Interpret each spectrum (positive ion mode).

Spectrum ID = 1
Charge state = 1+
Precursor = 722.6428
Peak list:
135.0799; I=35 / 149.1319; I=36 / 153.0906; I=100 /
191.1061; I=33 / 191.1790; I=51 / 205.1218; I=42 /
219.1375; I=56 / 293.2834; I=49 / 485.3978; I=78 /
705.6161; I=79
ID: C48H84NO3+; most likely C48H80O3 as [M+NH4]+. No structure assigned. Retention time: 1622 s. Energy setting: 25.
Assigned peaks: 135.0799 C9H11O+; 149.1319 C11H17+; 153.0906 C9H13O2+; 191.1061 C12H15O2+; 191.1790 C14H23+; 205.1218 C13H17O2+; 219.1375 C14H19O2+; 485.3978 C32H53O3+; 705.6161 C48H81O3+ (loss of NH3)

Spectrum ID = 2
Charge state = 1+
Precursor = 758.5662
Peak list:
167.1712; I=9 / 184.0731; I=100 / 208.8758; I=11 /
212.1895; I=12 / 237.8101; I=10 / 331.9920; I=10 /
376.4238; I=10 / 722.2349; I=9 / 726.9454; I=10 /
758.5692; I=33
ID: phosphatidylcholine; PC 34:2; C42H80NO8P; [M+H]+. Only the total of carbons and double bonds is known. Retention time: 1047 s. Energy setting: 25.
Assigned peaks: 184.0731 C5H15NO4P+; 758.5692 C42H81NO8P+ (precursor)

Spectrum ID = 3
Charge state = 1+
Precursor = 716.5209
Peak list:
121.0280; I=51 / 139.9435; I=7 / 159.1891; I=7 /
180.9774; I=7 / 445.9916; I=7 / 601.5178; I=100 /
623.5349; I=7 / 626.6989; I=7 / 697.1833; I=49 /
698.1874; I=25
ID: Ion formula C39H75NO8P+; adduct and structure open. Class: Glycerophospholipids. Retention time: 1074 s. Energy setting: 25.
Assigned peaks: 121.0280 C7H5O2+

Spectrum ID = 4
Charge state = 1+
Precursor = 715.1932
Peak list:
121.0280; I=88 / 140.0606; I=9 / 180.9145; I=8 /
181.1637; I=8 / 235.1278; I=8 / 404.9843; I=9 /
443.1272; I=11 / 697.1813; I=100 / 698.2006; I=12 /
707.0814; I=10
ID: Formula C32H34BrF3N8O3 ([M+H]+), rings plus double bonds: 18. No structure assigned. Retention time: 1841 s. Energy setting: 25.
Assigned peaks: 140.0606 C6H7FN3+; 235.1278 C15H17F2+; 697.1813 C32H33BrF3N8O2+ (loss of H2O)

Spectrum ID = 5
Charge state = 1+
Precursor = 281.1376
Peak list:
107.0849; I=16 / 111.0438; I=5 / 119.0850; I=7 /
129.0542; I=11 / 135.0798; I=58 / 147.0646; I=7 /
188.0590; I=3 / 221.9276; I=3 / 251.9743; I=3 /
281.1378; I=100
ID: Ion formula C15H21O5+; adduct and structure open. Retention time: 169 s. Energy setting: 25.
Assigned peaks: 107.0849 C8H11+ (loss of C7H10O5); 111.0438 C6H7O2+ (loss of C9H14O3); 119.0850 C9H11+ (loss of C6H10O5); 129.0542 C6H9O3+ (loss of C9H12O2); 135.0798 C9H11O+ (loss of C6H10O4); 147.0646 C6H11O4+ (loss of C9H10O); 281.1378 C15H21O5+ (precursor)
Chance of each structure for C15H22O6 [M+H-H2O]+: Cc1ccc(C2OC(CO)C(O)C(C(O)CO)O2)cc1C 0.10; Cc1ccc(C2OCC(O)C(C(O)C(O)CO)O2)cc1C 0.05; other 0.85

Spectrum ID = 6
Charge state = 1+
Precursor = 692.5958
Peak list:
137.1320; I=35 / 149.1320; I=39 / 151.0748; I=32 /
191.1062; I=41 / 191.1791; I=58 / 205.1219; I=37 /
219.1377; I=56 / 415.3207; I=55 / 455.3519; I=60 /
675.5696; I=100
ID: C46H78NO3+; most likely C46H74O3 as [M+NH4]+. No structure assigned. Retention time: 1528 s. Energy setting: 25.
Assigned peaks: 137.1320 C10H17+; 149.1320 C11H17+; 151.0748 C9H11O2+; 191.1062 C12H15O2+; 191.1791 C14H23+; 205.1219 C13H17O2+; 219.1377 C14H19O2+; 675.5696 C46H75O3+ (loss of NH3)
Chance of each structure for C46H74O3 [M+NH4]+: CCCCCCCCC=CCCCCCCCC(=O)Oc1cc2c(c(C)c1C)OC(C)(CCC=C(C)CCC=C(C)CCC=C(C)C)CC2 (in silico) 0.17; CCCCCCCCC=CCCCCCCCC(=O)Oc1cc(C)c2c(c1C)CCC(C)(CCC=C(C)CCC=C(C)CCC=C(C)C)O2 (in silico) 0.04; other 0.79

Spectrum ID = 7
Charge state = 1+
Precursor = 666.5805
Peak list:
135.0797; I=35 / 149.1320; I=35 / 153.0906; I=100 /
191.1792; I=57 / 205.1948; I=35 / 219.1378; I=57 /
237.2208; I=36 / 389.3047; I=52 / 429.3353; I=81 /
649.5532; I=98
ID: C44H76NO3+; most likely C44H72O3 as [M+NH4]+. No structure assigned. Retention time: 1529 s. Energy setting: 25.
Assigned peaks: 135.0797 C9H11O+; 149.1320 C11H17+; 153.0906 C9H13O2+; 191.1792 C14H23+; 205.1948 C15H25+; 219.1378 C14H19O2+; 237.2208 C16H29O+; 429.3353 C28H45O3+; 649.5532 C44H73O3+ (loss of NH3)
Chance of each structure for C44H72O3 [M+NH4]+: CCCCCCCCCCCCCCCC(=O)Oc1cc2c(c(C)c1C)OC(C)(CCC=C(C)CCC=C(C)CCC=C(C)C)CC2 (in silico) 0.09; CCCCCCCCCCCCCCC(=O)Oc1c(C)c(C)c2c(c1C)CCC(C)(CCC=C(C)CCC=C(C)CCC=C(C)C)O2 (in silico) 0.04; CCCCCCCCCCCCCCCC(=O)Oc1cc(C)c2c(c1C)CCC(C)(CCC=C(C)CCC=C(C)CCC=C(C)C)O2 (in silico) 0.03; other 0.84

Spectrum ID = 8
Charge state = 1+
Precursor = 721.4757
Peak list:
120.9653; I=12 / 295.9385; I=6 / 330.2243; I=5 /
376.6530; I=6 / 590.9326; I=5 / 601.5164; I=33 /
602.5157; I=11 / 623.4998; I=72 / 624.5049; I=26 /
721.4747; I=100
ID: C39H71NaO8P+; most likely C39H71O8P as [M+Na]+. No structure assigned. Class: Glycerophospholipids. Retention time: 1066 s. Energy setting: 25.
Assigned peaks: 623.4998 C39H68NaO4+ (loss of H3PO4); 721.4747 C39H71NaO8P+ (precursor)

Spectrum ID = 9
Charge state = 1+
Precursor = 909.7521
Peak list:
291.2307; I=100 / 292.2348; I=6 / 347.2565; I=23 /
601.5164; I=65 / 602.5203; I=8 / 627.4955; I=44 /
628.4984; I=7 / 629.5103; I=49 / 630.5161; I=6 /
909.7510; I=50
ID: C58H101O7+; most likely C58H100O7 as [M+H]+. No structure assigned. Retention time: 1603 s. Energy setting: 25.
Assigned peaks: 291.2307 C19H31O2+; 347.2565 C22H35O3+; 601.5164 C39H69O4+; 627.4955 C40H67O5+; 629.5103 C40H69O5+; 909.7510 C58H101O7+ (precursor)
Chance of each structure for C58H100O7 [M+H]+: CCCCCC=CCC=CCCCCCCCC(=O)OC(COC(=O)CCCCCCCC=CCCCCCCCC)COC(=O)CCCCCCCCc1oc(CCCCC)cc1C (in silico) 0.17; other 0.83

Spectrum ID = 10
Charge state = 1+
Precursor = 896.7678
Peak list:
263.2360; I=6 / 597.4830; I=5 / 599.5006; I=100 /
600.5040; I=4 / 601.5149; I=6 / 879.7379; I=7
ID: [M+NH4]+ of TG 54:6, C57H98O6 (rule-based lipid annotation). Only the total of carbons and double bonds is known. Retention time: 1591 s. Energy setting: 25.
Assigned peaks: 263.2360 C18H31O+; 597.4830 C39H65O4+; 599.5006 C39H67O4+; 601.5149 C39H69O4+; 879.7379 C57H99O6+ (loss of NH3)

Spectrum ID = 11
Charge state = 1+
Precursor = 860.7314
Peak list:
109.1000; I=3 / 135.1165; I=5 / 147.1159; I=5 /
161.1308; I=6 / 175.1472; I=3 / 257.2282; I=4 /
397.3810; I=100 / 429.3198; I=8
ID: C53H94O7, [M+NH4]+: CCCCCCCCCCCCCCCCCC(=O)OCC1OC(OC2CCC3(C)C(=CCC4C3CCC3(C)C(C(C)CCC(CC)C(C)C)CCC43)C2)C(O)C(O)C1O or an isomer (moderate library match). Branching and double-bond position are not determined by this spectrum. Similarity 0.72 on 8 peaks. Retention time: 1471 s. Energy setting: 25.
Assigned peaks: 135.1165 C10H15+; 147.1159 C11H15+; 161.1308 C12H17+; 175.1472 C13H19+; 397.3810 C29H49+; 429.3198 C24H45O6+

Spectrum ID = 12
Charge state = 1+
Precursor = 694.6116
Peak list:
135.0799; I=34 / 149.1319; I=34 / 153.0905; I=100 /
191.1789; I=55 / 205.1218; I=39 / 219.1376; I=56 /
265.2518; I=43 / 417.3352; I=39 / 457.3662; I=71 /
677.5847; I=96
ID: C46H80NO3+; most likely C46H76O3 as [M+NH4]+. No structure assigned. Retention time: 1578 s. Energy setting: 25.
Assigned peaks: 135.0799 C9H11O+; 149.1319 C11H17+; 153.0905 C9H13O2+; 191.1789 C14H23+; 205.1218 C13H17O2+; 219.1376 C14H19O2+; 265.2518 C18H33O+; 417.3352 C27H45O3+; 457.3662 C30H49O3+; 677.5847 C46H77O3+ (loss of NH3)
Chance of each structure for C46H76O3 [M+NH4]+: CCCCCCCCCCCCCCCCCC(=O)Oc1cc2c(c(C)c1C)OC(C)(CCC=C(C)CCC=C(C)CCC=C(C)C)CC2 (in silico) 0.11; other 0.89

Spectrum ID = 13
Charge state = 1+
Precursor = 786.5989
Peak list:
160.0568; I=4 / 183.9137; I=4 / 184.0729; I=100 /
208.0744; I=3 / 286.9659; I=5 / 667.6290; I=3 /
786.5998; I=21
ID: phosphatidylcholine; PC 36:2; C44H84NO8P; [M+H]+. Sum composition; the individual chains are not resolved. Retention time: 1112 s. Energy setting: 25.
Assigned peaks: 184.0729 C5H15NO4P+; 786.5998 C44H85NO8P+ (precursor)

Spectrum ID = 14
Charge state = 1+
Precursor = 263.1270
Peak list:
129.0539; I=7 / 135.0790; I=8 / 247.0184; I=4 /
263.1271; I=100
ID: Ion formula C15H19O4+; adduct and structure open. Retention time: 618 s. Energy setting: 25.
Assigned peaks: 129.0539 C6H9O3+ (loss of C9H10O); 135.0790 C9H11O+ (loss of C6H8O3); 263.1271 C15H19O4+ (precursor)

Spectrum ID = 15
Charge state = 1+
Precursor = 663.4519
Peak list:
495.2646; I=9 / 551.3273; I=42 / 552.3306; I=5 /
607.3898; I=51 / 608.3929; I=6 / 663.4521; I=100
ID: Level 3: C42H63O4P | [M+H]+ | Tris(2,4-di-tert-butylphenyl)phosphate or isomer | CC(C)(C)c1ccc(OP(=O)(Oc2ccc(C(C)(C)C)cc2C(C)(C)C)Oc2ccc(C(C)(C)C)cc2C(C)(C)C)c(C(C)(C)C)c1. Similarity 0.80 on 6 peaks. Retention time: 1220 s. Energy setting: 25.
Assigned peaks: 495.2646 C30H40O4P+ (loss of C12H24); 551.3273 C34H48O4P+ (loss of C8H16); 607.3898 C38H56O4P+ (loss of C4H8); 663.4521 C42H64O4P+ (precursor)

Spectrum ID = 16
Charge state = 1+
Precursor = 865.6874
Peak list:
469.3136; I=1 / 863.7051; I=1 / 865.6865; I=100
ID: [M+Na]+ of C53H94O7: CCCCCCCCCCCCCCCCCC(=O)OCC1OC(OC2CCC3(C)C(=CCC4C3CCC3(C)C(C(C)CCC(CC)C(C)C)CCC43)C2)C(O)C(O)C1O, or an isomer much like it. Another ion of the same compound would help confirm this. Retention time: 1470 s. Energy setting: 25.
Assigned peaks: 469.3136 C26H45O7+; 865.6865 C53H94NaO7+ (precursor)

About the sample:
Species: Hevea confusa
Mass spectrometer: Thermo LTQ XL
Method: positive mode, reversed phase C18
Material: latex
Sample: sample source: Latex; chromatography: Reversed phase; CERI L-column3 C18 Metal-Free column (100 x 2mm, 2µm); species: H. confusa
Data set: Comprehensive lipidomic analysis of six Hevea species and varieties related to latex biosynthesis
